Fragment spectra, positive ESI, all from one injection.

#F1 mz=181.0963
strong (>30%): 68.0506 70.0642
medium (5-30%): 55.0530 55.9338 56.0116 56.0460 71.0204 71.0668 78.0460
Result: The ion is C9H13N2O2+. Retention 0.6 min.
Annotated peaks: 70.0642: C4H8N+; 68.0506: C4H6N+; 56.0116: C2H2NO+; 55.0530: C4H7+

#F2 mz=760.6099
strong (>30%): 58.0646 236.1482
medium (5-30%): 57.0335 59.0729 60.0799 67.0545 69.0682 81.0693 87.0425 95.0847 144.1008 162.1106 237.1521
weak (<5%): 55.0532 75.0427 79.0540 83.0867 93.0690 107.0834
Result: [M+H]+ of DGTS 36:4, C46H81NO7 (rule-based lipid annotation). Retention 3.1 min.
Annotated peaks: 236.1482: C10H22NO5+; 162.1106: C7H16NO3+; 144.1008: C7H14NO2+; 95.0847: C7H11+; 87.0425: C4H7O2+; 81.0693: C6H9+; 75.0427: C3H7O2+; 69.0682: C5H9+; 67.0545: C5H7+; 58.0646: C3H8N+; 57.0335: C3H5O+; 55.0532: C4H7+

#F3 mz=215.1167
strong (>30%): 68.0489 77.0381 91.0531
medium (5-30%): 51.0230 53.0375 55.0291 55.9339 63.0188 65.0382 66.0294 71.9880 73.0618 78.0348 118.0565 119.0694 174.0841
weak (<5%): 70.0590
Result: Ion formula probably C13H15N2O+. Retention 1.0 min.
Annotated peaks: 91.0531: C7H7+; 78.0348: C5H4N+; 77.0381: C6H5+; 68.0489: C4H6N+; 65.0382: C5H5+; 55.0291: C2H3N2+; 53.0375: C4H5+; 51.0230: C4H3+

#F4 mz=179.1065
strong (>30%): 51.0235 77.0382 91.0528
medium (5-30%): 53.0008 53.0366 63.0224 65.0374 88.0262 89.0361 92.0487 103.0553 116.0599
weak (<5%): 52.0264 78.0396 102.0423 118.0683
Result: The ion is C11H15O2+. Retention 1.4 min.
Annotated peaks: 103.0553: C8H7+ loss of C3H8O2; 91.0528: C7H7+ loss of C4H8O2; 77.0382: C6H5+; 65.0374: C5H5+; 63.0224: C5H3+; 53.0008: C3HO+; 51.0235: C4H3+

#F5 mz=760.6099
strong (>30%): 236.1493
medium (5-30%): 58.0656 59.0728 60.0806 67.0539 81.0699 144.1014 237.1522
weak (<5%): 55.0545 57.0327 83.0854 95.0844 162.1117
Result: DGTS 36:4, C46H81NO7, [M+H]+; DGTS or DGTA betaine lipid by its class-specific fragments. Retention 2.3 min.
Annotated peaks: 236.1493: C10H22NO5+; 144.1014: C7H14NO2+; 95.0844: C7H11+; 81.0699: C6H9+; 67.0539: C5H7+; 58.0656: C3H8N+; 55.0545: C4H7+

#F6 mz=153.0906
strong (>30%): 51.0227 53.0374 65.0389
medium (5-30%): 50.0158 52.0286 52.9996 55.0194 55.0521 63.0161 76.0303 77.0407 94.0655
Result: Likely formula C9H12O2 ([M+H]+, ion C9H13O2+). Retention 1.2 min.
Annotated peaks: 65.0389: C5H5+ loss of C4H8O2; 53.0374: C4H5+; 51.0227: C4H3+
Ranked candidates for C9H12O2 [M+H]+: Cumene hydroperoxide, CC(C)(OO)c1ccccc1 (30%); Trimethylhydroquinone, Cc1cc(O)c(C)c(C)c1O (12%); other (58%)

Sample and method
Organism or sample type: Antarctic bacteria
MS platform: Agilent QTOF
Treatment: lipopolysaccharide (LPS)
Medium: CGA
Data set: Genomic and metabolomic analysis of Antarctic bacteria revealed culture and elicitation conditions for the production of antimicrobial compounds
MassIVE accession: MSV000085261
